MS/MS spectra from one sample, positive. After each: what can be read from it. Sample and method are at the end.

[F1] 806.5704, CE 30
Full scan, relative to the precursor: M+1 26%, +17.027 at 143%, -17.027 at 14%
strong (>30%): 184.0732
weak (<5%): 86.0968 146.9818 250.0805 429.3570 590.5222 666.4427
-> [M+H]+ of PC 38:6, C46H80NO8P. Estimated probability 0.93. Observed at 636 s.
Assigned peaks: 184.0732 = C5H15NO4P+

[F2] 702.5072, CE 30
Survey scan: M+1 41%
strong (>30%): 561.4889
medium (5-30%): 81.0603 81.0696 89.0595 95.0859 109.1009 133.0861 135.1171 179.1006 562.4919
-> Lipid: PE 33:2 (C38H72NO8P, [M+H]+). Observed at 633 s.
Assigned peaks: 135.1171 = C10H15+ | 109.1009 = C8H13+ | 95.0859 = C7H11+ | 81.0696 = C6H9+

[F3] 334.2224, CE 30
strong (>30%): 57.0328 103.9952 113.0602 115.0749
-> Composition C16H32NO6+; not identified further. Estimated probability 0.93. Observed at 633 s.
Assigned peaks: 115.0749 = C6H11O2+ | 113.0602 = C6H9O2+ | 57.0328 = C3H5O+

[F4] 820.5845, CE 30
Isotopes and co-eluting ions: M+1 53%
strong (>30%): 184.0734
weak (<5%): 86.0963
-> Likely formula C47H82NO8P ([M+H]+, ion C47H83NO8P+). Likely class: Glycerophospholipids. Estimated probability 0.96. Observed at 634 s.
Assigned peaks: 184.0734 = C5H15NO4P+

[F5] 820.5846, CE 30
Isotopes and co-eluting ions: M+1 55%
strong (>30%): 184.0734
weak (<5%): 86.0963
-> Likely formula C47H82NO8P ([M+H]+, ion C47H83NO8P+). Likely class: Glycerophospholipids. Estimated probability 0.96. Observed at 628 s.
Assigned peaks: 184.0734 = C5H15NO4P+

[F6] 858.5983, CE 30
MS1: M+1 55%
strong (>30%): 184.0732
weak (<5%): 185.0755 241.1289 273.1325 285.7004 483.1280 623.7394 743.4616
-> PC 42:8, C50H84NO8P, [M+H]+; phosphatidylcholine by its class-specific fragments. Only the total of carbons and double bonds is known. Observed at 627 s.
Assigned peaks: 184.0732 = C5H15NO4P+

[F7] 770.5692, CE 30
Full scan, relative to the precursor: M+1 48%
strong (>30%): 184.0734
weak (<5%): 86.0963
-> Likely formula C43H80NO8P ([M+H]+, ion C43H81NO8P+). Likely class: Glycerophospholipids. Estimated probability 0.98. Observed at 630 s.
Assigned peaks: 184.0734 = C5H15NO4P+

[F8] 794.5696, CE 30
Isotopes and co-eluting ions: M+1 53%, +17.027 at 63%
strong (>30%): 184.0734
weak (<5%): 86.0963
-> Likely formula C45H80NO8P ([M+H]+, ion C45H81NO8P+). Likely class: Glycerophospholipids. Estimated probability 1.00. Observed at 628 s.
Assigned peaks: 184.0734 = C5H15NO4P+

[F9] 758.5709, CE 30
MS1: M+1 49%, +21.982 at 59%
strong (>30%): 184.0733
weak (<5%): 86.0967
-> Fragments are those of a phosphatidylcholine. Mass fits PC 34:2, C42H80NO8P, as [M+H]+. Sum composition; the individual chains are not resolved. Observed at 629 s.
Assigned peaks: 184.0733 = C5H15NO4P+

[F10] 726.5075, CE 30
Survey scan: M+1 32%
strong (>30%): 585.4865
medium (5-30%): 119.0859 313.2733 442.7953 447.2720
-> Fragments are those of a phosphatidylethanolamine. Mass fits PE 35:4, C40H72NO8P, as [M+H]+. Only the total of carbons and double bonds is known. Observed at 628 s.
Assigned peaks: 585.4865 = C38H65O4+ | 313.2733 = C19H37O3+ | 119.0859 = C9H11+

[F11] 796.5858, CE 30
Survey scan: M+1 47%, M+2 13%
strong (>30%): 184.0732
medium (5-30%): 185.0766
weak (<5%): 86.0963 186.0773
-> Composition C45H83NO8P+; not identified further. Likely class: Glycerophospholipids. Estimated probability 1.00. Observed at 631 s.
Assigned peaks: 184.0732 = C5H15NO4P+

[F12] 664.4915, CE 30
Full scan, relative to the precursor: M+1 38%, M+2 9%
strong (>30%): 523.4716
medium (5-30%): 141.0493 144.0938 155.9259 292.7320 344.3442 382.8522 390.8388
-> Lipid: PE 30:0 (C35H70NO8P, [M+H]+). Observed at 627 s.
Assigned peaks: 523.4716 = C33H63O4+

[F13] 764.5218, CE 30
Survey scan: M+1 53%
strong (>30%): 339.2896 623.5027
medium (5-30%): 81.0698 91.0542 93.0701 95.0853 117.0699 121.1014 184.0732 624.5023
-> Composition C43H75NO8P+; not identified further. Estimated probability 1.00. Observed at 636 s.
Assigned peaks: 623.5027 = C41H67O4+ | 339.2896 = C21H39O3+ | 184.0732 = C5H15NO4P+ | 121.1014 = C9H13+ | 117.0699 = C9H9+ | 95.0853 = C7H11+ | 93.0701 = C7H9+ | 91.0542 = C7H7+ | 81.0698 = C6H9+

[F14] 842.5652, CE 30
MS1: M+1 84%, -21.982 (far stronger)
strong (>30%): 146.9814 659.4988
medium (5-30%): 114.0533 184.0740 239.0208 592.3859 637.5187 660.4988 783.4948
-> Likely formula C47H82NO8P ([M+Na]+, ion C47H82NNaO8P+). Likely class: Glycerophospholipids. Estimated probability 0.96. Observed at 627 s.
Assigned peaks: 637.5187 = C42H69O4+ | 146.9814 = C2H5NaO4P+ | 114.0533 = C3H9NNaO2+

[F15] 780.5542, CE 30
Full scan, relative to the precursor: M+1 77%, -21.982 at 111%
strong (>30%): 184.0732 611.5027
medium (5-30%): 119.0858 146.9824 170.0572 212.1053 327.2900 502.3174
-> [M+H]+ of PC 36:5, C44H78NO8P. Estimated probability 0.92. Observed at 631 s.
Assigned peaks: 611.5027 = C40H67O4+ | 184.0732 = C5H15NO4P+ | 170.0572 = C4H13NO4P+ | 119.0858 = C9H11+

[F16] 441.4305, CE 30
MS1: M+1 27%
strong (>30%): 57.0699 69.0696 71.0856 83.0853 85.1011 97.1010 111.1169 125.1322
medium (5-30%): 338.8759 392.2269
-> Composition C28H57O3+; not identified further. Estimated probability 0.97. Observed at 630 s.
Assigned peaks: 125.1322 = C9H17+ | 111.1169 = C8H15+ | 97.1010 = C7H13+ | 85.1011 = C6H13+ | 83.0853 = C6H11+ | 71.0856 = C5H11+ | 69.0696 = C5H9+ | 57.0699 = C4H9+

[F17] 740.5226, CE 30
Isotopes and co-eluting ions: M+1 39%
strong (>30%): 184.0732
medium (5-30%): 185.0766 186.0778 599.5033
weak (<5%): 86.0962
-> Composition C41H75NO8P+; not identified further. Likely class: Glycerophospholipids. Estimated probability 1.00. Observed at 633 s.
Assigned peaks: 599.5033 = C39H67O4+ | 184.0732 = C5H15NO4P+

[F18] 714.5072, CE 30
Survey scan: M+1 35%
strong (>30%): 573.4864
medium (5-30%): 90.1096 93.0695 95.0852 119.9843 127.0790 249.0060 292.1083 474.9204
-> Level 3: PE 34:3 | C39H72NO8P | [M+H]+. Only the total of carbons and double bonds is known. Observed at 630 s.
Assigned peaks: 573.4864 = C37H65O4+ | 292.1083 = C15H19NO3P+ | 119.9843 = C2H3NO3P+ | 95.0852 = C7H11+ | 93.0695 = C7H9+

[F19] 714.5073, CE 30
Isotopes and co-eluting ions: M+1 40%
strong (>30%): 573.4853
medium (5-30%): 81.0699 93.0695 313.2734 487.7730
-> Fragments are those of a phosphatidylethanolamine. Mass fits PE 34:3, C39H72NO8P, as [M+H]+. Observed at 637 s.
Assigned peaks: 573.4853 = C37H65O4+ | 313.2734 = C19H37O3+ | 93.0695 = C7H9+ | 81.0699 = C6H9+

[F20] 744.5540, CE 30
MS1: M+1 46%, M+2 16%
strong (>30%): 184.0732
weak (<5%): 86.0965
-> Likely formula C41H78NO8P ([M+H]+, ion C41H79NO8P+). Likely class: Glycerophospholipids. Estimated probability 1.00. Observed at 630 s.
Assigned peaks: 184.0732 = C5H15NO4P+

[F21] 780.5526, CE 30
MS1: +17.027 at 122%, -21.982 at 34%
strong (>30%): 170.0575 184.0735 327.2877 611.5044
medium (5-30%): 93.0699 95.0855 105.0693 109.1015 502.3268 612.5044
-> Lipid: PC 36:5 (C44H78NO8P, [M+H]+). Only the total of carbons and double bonds is known. Observed at 637 s.
Assigned peaks: 184.0735 = C5H15NO4P+ | 170.0575 = C4H13NO4P+ | 109.1015 = C8H13+ | 105.0693 = C8H9+ | 95.0855 = C7H11+ | 93.0699 = C7H9+

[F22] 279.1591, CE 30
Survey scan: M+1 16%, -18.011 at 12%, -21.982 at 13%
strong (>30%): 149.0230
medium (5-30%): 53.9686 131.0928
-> Composition C16H23O4+; not identified further. Likely class: Benzene and substituted derivatives. Estimated probability 0.90. Observed at 634 s.
Ranked candidates for C16H22O4 [M+H]+: Dibutyl phthalate, CCCCOC(=O)c1ccccc1C(=O)OCCCC, p=0.26 | Diisobutyl phthalate, CC(C)COC(=O)c1ccccc1C(=O)OCC(C)C, p=0.05 | Octyl hydrogen phthalate, CCCCCCCCOC(=O)c1ccccc1C(=O)O, p=0.04 | something else, p=0.65
Assigned peaks: 149.0230 = C8H5O3+

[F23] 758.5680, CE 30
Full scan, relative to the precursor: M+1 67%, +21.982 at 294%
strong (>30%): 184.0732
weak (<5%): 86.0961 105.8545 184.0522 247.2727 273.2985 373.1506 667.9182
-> Level 3: PC 34:2 | C42H80NO8P | [M+H]+. Only the total of carbons and double bonds is known. Observed at 637 s.
Assigned peaks: 184.0732 = C5H15NO4P+ | 86.0961 = C5H12N+

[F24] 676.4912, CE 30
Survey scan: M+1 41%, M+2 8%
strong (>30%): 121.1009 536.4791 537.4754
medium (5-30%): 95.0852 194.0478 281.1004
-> Composition C36H71NO8P+; not identified further. Likely class: Glycerophospholipids. Estimated probability 0.97. Observed at 632 s.
Assigned peaks: 536.4791 = C30H67NO4P+ | 121.1009 = C9H13+ | 95.0852 = C7H11+

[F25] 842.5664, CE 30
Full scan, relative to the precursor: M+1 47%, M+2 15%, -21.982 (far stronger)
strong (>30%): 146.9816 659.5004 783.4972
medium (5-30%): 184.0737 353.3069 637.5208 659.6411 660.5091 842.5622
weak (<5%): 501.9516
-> Likely formula C47H82NO8P ([M+Na]+, ion C47H82NNaO8P+). Likely class: Glycerophospholipids. Estimated probability 0.96. Observed at 633 s.
Assigned peaks: 842.5622 = C47H82NNaO8P+ precursor | 637.5208 = C45H67NO+• | 146.9816 = C2H5NaO4P+

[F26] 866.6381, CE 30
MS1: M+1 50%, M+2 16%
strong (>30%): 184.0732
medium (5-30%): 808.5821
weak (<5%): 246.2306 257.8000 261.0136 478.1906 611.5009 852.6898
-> No confident match or formula. Observed at 633 s.

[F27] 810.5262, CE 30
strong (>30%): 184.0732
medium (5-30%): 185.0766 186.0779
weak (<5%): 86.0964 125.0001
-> Composition C44H77NO10P+; not identified further. Likely class: Glycerophospholipids. Estimated probability 1.00. Observed at 638 s.
Ranked candidates: CCCCCCCCCCCCCCCC(=O)OCC(COP(=O)([O-])OCC[N+](C)(C)C)OC(=O)CCCC=CCC1C=CC(=O)C1=CC1OC1CCCCC as [M+H]+, p=0.10 | CCCCCC(=O)C=CC=CCCCCCCCC(=O)OCC(COP(=O)(O)OCC[N+](C)(C)C)OC(=O)CCCCCCCCc1oc(CCC)c(C)c1C as [M+H]+, p=0.09 | CCC=CCC(O)C=CC=CCCCCCCCC(=O)OC(COC(=O)CCCCCCCCc1oc(CCC)c(C)c1C)COP(=O)(O)OCC[N+](C)(C)C as [M+H]+, p=0.07 | CCC=CCC=CC=CC(O)CCCCCCCC(=O)OC(COC(=O)CCCCCCCCc1oc(CCC)c(C)c1C)COP(=O)(O)OCC[N+](C)(C)C as [M+H]+, p=0.07 | CCCCCC=CC=CC(=O)CCCCCCCC(=O)OCC(COP(=O)(O)OCC[N+](C)(C)C)OC(=O)CCCCCCCCc1oc(CCC)c(C)c1C as [M+H]+, p=0.07 | something else, p=0.60
Assigned peaks: 184.0732 = C5H15NO4P+ | 86.0964 = C5H12N+

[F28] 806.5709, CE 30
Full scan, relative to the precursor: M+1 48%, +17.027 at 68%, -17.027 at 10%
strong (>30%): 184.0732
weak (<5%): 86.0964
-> Level 3: PC 38:6 | C46H80NO8P | [M+H]+. Observed at 630 s.
Assigned peaks: 184.0732 = C5H15NO4P+

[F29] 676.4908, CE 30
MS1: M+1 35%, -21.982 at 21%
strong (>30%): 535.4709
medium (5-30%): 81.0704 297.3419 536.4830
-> Composition C36H71NO8P+; not identified further. Likely class: Glycerophospholipids. Estimated probability 1.00. Observed at 637 s.
Assigned peaks: 535.4709 = C34H63O4+ | 81.0704 = C6H9+

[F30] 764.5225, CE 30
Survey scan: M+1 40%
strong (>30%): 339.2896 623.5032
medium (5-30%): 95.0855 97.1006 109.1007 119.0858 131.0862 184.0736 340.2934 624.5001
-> Composition C43H75NO8P+; not identified further. Estimated probability 0.99. Observed at 630 s.
Assigned peaks: 623.5032 = C41H67O4+ | 339.2896 = C21H39O3+ | 184.0736 = C5H15NO4P+ | 131.0862 = C10H11+ | 119.0858 = C9H11+ | 109.1007 = C8H13+ | 97.1006 = C7H13+ | 95.0855 = C7H11+

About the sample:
MS platform: Thermo Orbitrap ID-X Tribrid
This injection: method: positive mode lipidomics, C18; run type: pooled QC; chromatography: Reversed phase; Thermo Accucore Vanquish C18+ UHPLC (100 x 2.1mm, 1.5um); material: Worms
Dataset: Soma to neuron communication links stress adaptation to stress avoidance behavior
